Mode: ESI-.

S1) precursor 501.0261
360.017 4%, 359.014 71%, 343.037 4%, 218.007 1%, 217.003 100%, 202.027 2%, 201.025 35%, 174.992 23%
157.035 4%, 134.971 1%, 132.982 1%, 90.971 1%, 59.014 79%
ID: No confident match or formula. Collision energy 27.5.

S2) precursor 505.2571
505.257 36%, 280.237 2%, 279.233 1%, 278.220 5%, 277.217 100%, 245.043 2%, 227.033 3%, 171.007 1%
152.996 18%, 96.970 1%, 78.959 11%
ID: Lipid: LPG 18:3 (C24H43O9P, [M-H]-). Double-bond position and branching are not determined. Collision energy 27.5.
Peaks: 505.257 C24H42O9P- (precursor); 152.996 C3H6O5P-; 78.959 O3P-

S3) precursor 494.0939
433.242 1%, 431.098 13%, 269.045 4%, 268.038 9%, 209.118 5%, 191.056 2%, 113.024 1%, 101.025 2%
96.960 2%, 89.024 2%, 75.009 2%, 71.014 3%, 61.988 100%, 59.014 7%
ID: No confident match or formula. Collision energy 27.5.

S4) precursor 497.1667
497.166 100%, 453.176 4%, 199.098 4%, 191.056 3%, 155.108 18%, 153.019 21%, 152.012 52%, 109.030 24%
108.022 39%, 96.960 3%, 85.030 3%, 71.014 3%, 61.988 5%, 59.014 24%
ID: Ion C23H29O12-, likely [M-H]- of C23H30O12; structure open. Collision energy 27.5.
Peaks: 497.166 C23H29O12- (precursor); 199.098 C10H15O4-; 191.056 C7H11O6-; 155.108 C9H15O2-; 153.019 C7H5O4-; 152.012 C7H4O4-•; 109.030 C6H5O2-; 108.022 C6H4O2-•; 85.030 C4H5O2-; 71.014 C3H3O2-; 59.014 C2H3O2-

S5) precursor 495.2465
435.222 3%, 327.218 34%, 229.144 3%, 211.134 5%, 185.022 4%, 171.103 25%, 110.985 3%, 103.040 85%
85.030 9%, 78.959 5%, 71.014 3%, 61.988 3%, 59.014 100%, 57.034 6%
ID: Composition C22H39O12-; not identified further. Collision energy 27.5.
Peaks: 211.134 C12H19O3-; 171.103 C9H15O3-; 103.040 C4H7O3-; 85.030 C4H5O2-; 59.014 C2H3O2-; 57.034 C3H5O-

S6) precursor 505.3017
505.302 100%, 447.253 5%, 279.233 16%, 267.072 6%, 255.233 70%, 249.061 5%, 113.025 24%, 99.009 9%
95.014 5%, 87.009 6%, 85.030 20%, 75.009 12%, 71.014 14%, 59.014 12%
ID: Ion C25H45O10-, likely [M-H]- of C25H46O10; structure open. Collision energy 27.5.
Possible structures for C25H46O10 [M-H]- (probability): CCCCCCCCCCCCCCCC(=O)OCC(O)COC1OC(C(=O)O)C(O)C(O)C1O (in silico): 0.09; CCCCCCCCCCCCCCCC(=O)OCC(CO)OC1OC(C(=O)O)C(O)C(O)C1O (in silico): 0.05; none of these: 0.86
Peaks: 505.302 C25H45O10- (precursor); 267.072 C9H15O9-; 255.233 C16H31O2-; 113.025 C5H5O3-; 99.009 C4H3O3-; 95.014 C5H3O2-; 87.009 C3H3O3-; 85.030 C4H5O2-; 75.009 C2H3O3-; 71.014 C3H3O2-; 59.014 C2H3O2-

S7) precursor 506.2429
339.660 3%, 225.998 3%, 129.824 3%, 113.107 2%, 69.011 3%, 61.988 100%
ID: No confident match or formula. Collision energy 27.5.

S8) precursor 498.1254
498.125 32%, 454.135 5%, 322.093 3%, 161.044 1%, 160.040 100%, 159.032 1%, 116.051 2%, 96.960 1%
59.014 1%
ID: No confident match or formula. Collision energy 27.5.

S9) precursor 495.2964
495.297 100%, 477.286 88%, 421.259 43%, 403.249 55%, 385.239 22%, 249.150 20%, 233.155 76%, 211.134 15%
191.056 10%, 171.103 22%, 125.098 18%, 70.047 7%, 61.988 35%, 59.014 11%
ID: Composition C27H43O8-; not identified further. Collision energy 27.5.
Peaks: 495.297 C27H43O8- (precursor); 477.286 C27H41O7- (H2O lost); 385.239 C24H33O4-; 249.150 C15H21O3-; 233.155 C15H21O2-; 211.134 C12H19O3-; 191.056 C7H11O6-; 171.103 C9H15O3-; 125.098 C8H13O-; 59.014 C2H3O2-

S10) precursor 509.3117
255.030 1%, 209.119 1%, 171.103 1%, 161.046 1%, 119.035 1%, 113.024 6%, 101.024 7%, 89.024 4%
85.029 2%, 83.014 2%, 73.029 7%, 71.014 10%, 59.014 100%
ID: Ion C28H45O8-, likely [M-H]- of C28H46O8; structure open. Collision energy 27.5.
Peaks: 113.024 C5H5O3-; 101.024 C4H5O3-; 73.029 C3H5O2-; 71.014 C3H3O2-; 59.014 C2H3O2-

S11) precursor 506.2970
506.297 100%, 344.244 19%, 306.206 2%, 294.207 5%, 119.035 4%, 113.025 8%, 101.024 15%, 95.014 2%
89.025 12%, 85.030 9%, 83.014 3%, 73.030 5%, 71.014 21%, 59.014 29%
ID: Ion C24H44NO10-, likely [M-H]- of C24H45NO10; structure open. Collision energy 27.5.
Peaks: 506.297 C24H44NO10- (precursor); 119.035 C4H7O4-; 113.025 C5H5O3-; 101.024 C4H5O3-; 95.014 C5H3O2-; 89.025 C3H5O3-; 85.030 C4H5O2-; 83.014 C4H3O2-; 73.030 C3H5O2-; 71.014 C3H3O2-; 59.014 C2H3O2-

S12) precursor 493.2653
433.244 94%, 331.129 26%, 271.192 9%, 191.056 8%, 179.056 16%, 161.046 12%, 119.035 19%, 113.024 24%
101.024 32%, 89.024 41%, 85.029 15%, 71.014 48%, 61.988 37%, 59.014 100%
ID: Composition C23H41O11-; not identified further. Collision energy 27.5.
Peaks: 271.192 C15H27O4-; 191.056 C7H11O6-; 179.056 C6H11O6-; 161.046 C6H9O5-; 119.035 C4H7O4-; 113.024 C5H5O3-; 101.024 C4H5O3-; 89.024 C3H5O3-; 85.029 C4H5O2-; 71.014 C3H3O2-; 59.014 C2H3O2-

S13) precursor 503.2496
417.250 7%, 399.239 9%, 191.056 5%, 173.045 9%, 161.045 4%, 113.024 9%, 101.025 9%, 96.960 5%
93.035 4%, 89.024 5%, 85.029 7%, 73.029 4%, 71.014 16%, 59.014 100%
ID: Ion C24H39O11-, likely [M-H]- of C24H40O11; structure open. Likely class: Prenol lipids. Collision energy 27.5.
Peaks: 417.250 C21H37O8- (C3H2O3 lost); 399.239 C21H35O7-; 191.056 C7H11O6-; 173.045 C7H9O5-; 113.024 C5H5O3-; 101.025 C4H5O3-; 93.035 C6H5O-; 89.024 C3H5O3-; 85.029 C4H5O2-; 73.029 C3H5O2-; 71.014 C3H3O2-; 59.014 C2H3O2-

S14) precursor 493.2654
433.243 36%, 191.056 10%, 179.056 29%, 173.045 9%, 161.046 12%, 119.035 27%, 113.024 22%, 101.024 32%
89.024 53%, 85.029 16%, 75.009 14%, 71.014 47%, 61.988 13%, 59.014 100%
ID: Composition C23H41O11-; not identified further. Collision energy 27.5.
Peaks: 179.056 C6H11O6-; 161.046 C6H9O5-; 119.035 C4H7O4-; 113.024 C5H5O3-; 101.024 C4H5O3-; 89.024 C3H5O3-; 85.029 C4H5O2-; 75.009 C2H3O3-; 71.014 C3H3O2-; 59.014 C2H3O2-

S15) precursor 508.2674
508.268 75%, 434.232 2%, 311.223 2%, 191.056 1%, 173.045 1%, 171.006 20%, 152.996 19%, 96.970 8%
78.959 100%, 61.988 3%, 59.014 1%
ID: Ion C23H43NO9P-, likely [M-H]- of C23H44NO9P; structure open. Collision energy 27.5.
Peaks: 508.268 C23H43NO9P- (precursor); 171.006 C3H8O6P-; 152.996 C3H6O5P-; 96.970 H2O4P-; 78.959 O3P-

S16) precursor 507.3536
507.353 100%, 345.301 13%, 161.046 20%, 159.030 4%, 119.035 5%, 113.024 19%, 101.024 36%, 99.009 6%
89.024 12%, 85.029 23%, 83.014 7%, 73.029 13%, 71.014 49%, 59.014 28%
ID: Composition C26H51O9-; not identified further. Collision energy 27.5.
Peaks: 507.353 C26H51O9- (precursor); 161.046 C6H9O5-; 159.030 C6H7O5-; 119.035 C4H7O4-; 113.024 C5H5O3-; 101.024 C4H5O3-; 99.009 C4H3O3-; 89.024 C3H5O3-; 85.029 C4H5O2-; 83.014 C4H3O2-; 73.029 C3H5O2-; 71.014 C3H3O2-; 59.014 C2H3O2-

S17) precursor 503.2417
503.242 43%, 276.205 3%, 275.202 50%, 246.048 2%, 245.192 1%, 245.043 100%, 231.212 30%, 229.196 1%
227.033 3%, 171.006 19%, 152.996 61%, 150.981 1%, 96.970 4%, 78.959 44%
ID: Fragments are those of a lysophosphatidylglycerol. Mass fits LPG 18:4, C24H41O9P, as [M-H]-. The chain is known only by its carbons and double bonds. Collision energy 27.5.
Peaks: 503.242 C24H40O9P- (precursor); 275.202 C18H27O2-; 245.043 C6H14O8P-; 231.212 C17H27-; 171.006 C3H8O6P-; 152.996 C3H6O5P-; 78.959 O3P-

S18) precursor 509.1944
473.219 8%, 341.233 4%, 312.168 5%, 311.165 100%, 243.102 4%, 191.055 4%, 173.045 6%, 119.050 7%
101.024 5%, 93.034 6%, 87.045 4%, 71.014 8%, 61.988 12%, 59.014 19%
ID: Composition C26H34ClO8-; not identified further. Collision energy 27.5.
Peaks: 473.219 C26H33O8- (HCl lost); 311.165 C14H28ClO5-; 173.045 C7H9O5-; 119.050 C8H7O-; 101.024 C4H5O3-; 93.034 C6H5O-; 87.045 C4H7O2-; 71.014 C3H3O2-; 59.014 C2H3O2-

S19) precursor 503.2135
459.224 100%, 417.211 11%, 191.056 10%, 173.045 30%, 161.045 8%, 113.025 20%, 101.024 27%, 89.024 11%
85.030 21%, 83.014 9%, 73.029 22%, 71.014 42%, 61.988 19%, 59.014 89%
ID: Composition C23H35O12-; not identified further. Collision energy 27.5.
Peaks: 459.224 C22H35O10- (CO2 lost); 191.056 C7H11O6-; 173.045 C7H9O5-; 161.045 C6H9O5-; 113.025 C5H5O3-; 101.024 C4H5O3-; 89.024 C3H5O3-; 85.030 C4H5O2-; 83.014 C4H3O2-; 73.029 C3H5O2-; 71.014 C3H3O2-; 59.014 C2H3O2-

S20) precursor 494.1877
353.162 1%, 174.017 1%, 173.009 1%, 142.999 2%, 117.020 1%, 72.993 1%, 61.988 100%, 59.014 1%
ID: The ion is best explained as C20H32NO13-. Collision energy 27.5.

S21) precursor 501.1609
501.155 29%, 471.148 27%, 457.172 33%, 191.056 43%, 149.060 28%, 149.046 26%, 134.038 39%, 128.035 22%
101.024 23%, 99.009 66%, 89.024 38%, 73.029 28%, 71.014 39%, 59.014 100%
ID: Ion C22H29O13-, likely [M-H]- of C22H30O13; structure open. Collision energy 27.5.
Peaks: 457.172 C21H29O11- (CO2 lost); 191.056 C7H11O6-; 149.046 C5H9O5-; 134.038 C8H6O2-•; 101.024 C4H5O3-; 99.009 C4H3O3-; 89.024 C3H5O3-; 73.029 C3H5O2-; 71.014 C3H3O2-; 59.014 C2H3O2-

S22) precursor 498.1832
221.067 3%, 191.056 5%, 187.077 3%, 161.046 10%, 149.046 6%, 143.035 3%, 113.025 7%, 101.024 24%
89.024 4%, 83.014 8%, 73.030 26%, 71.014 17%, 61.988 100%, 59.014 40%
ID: Precursor ion composition C19H32NO14-; no structure assigned. Collision energy 27.5.
Peaks: 191.056 C7H11O6-; 161.046 C6H9O5-; 149.046 C5H9O5-; 113.025 C5H5O3-; 101.024 C4H5O3-; 89.024 C3H5O3-; 83.014 C4H3O2-; 73.030 C3H5O2-; 71.014 C3H3O2-; 59.014 C2H3O2-

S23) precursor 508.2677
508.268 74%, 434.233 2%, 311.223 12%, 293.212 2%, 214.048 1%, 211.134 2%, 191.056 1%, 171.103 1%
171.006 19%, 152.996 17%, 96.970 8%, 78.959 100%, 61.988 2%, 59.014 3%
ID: Ion C23H43NO9P-, likely [M-H]- of C23H44NO9P; structure open. Collision energy 27.5.
Peaks: 508.268 C23H43NO9P- (precursor); 311.223 C18H31O4-; 171.006 C3H8O6P-; 152.996 C3H6O5P-; 96.970 H2O4P-; 78.959 O3P-

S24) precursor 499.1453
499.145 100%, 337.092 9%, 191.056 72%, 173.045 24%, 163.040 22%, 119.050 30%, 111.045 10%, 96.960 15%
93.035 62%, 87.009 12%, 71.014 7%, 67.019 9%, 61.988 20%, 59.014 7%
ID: Composition C22H27O13-; not identified further. Collision energy 27.5.
Peaks: 499.145 C22H27O13- (precursor); 191.056 C7H11O6-; 173.045 C7H9O5-; 163.040 C9H7O3-; 119.050 C8H7O-; 111.045 C6H7O2-; 93.035 C6H5O-; 87.009 C3H3O3-; 71.014 C3H3O2-; 67.019 C4H3O-; 59.014 C2H3O2-

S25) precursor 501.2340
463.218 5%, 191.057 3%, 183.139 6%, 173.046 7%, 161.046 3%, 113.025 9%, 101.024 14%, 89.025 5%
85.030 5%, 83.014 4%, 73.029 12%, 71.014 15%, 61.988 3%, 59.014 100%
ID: Ion C24H37O11-, likely [M-H]- of C24H38O11; structure open. Likely class: Prenol lipids. Collision energy 27.5.
Peaks: 183.139 C11H19O2-; 173.046 C7H9O5-; 113.025 C5H5O3-; 101.024 C4H5O3-; 89.025 C3H5O3-; 85.030 C4H5O2-; 73.029 C3H5O2-; 71.014 C3H3O2-; 59.014 C2H3O2-

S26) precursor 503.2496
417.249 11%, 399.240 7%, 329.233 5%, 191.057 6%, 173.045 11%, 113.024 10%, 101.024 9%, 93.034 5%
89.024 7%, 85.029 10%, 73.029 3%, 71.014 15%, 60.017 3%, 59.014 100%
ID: Ion C24H39O11-, likely [M-H]- of C24H40O11; structure open. Collision energy 27.5.
Peaks: 399.240 C21H35O7-; 191.057 C7H11O6-; 173.045 C7H9O5-; 113.024 C5H5O3-; 101.024 C4H5O3-; 93.034 C6H5O-; 89.024 C3H5O3-; 85.029 C4H5O2-; 71.014 C3H3O2-; 59.014 C2H3O2-

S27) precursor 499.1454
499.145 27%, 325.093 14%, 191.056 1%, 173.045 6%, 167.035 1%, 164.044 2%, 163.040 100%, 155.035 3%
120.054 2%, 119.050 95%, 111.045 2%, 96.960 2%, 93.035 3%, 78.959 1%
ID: Ion C22H27O13-, likely [M-H]- of C22H28O13; structure open. Collision energy 27.5.
Peaks: 499.145 C22H27O13- (precursor); 173.045 C7H9O5-; 163.040 C9H7O3-; 119.050 C8H7O-

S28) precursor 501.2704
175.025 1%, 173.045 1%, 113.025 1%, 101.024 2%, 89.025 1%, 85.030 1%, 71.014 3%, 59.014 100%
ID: Formula only (level 4): ion C25H41O10-; adduct uncertain. Collision energy 27.5.
Peaks: 59.014 C2H3O2-

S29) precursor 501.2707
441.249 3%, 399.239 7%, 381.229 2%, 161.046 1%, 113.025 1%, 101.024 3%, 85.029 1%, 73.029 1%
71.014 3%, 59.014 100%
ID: Formula only (level 4): C25H42O10, [M-H]-. Collision energy 27.5.
Peaks: 399.239 C21H35O7-; 59.014 C2H3O2-

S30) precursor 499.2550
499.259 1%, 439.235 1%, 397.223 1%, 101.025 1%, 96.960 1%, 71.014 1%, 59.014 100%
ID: Formula C25H40O10 ([M-H]-), rings plus double bonds: 6. No structure assigned. Collision energy 27.5.
Peaks: 499.259 C25H39O10- (precursor); 59.014 C2H3O2-

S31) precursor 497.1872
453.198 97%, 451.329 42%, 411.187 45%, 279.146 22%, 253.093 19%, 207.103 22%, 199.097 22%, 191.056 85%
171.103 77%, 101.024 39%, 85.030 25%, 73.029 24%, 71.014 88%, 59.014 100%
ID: Ion C20H33O14-, likely [M-H]- of C20H34O14; structure open. Collision energy 27.5.
Peaks: 453.198 C19H33O12- (CO2 lost); 279.146 C12H23O7-; 253.093 C9H17O8-; 207.103 C12H15O3-; 199.097 C10H15O4-; 191.056 C7H11O6-; 171.103 C9H15O3-; 101.024 C4H5O3-; 85.030 C4H5O2-; 73.029 C3H5O2-; 71.014 C3H3O2-; 59.014 C2H3O2-

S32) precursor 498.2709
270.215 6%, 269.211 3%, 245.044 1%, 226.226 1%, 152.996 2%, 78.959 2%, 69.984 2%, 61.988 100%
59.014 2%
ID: No annotation. Collision energy 27.5.

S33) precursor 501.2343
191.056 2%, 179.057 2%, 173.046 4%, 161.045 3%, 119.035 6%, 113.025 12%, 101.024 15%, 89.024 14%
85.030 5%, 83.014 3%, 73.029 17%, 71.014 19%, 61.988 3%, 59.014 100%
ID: Ion C24H37O11-, likely [M-H]- of C24H38O11; structure open. Collision energy 27.5.
Peaks: 173.046 C7H9O5-; 119.035 C4H7O4-; 113.025 C5H5O3-; 101.024 C4H5O3-; 89.024 C3H5O3-; 85.030 C4H5O2-; 73.029 C3H5O2-; 71.014 C3H3O2-; 59.014 C2H3O2-

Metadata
Study organism: Broussonetia papyrifera
Mass spectrometer: Q Exactive
Title: Reference metabolome of Broussonetia papyrifera, several tissues, redundant spectra removed
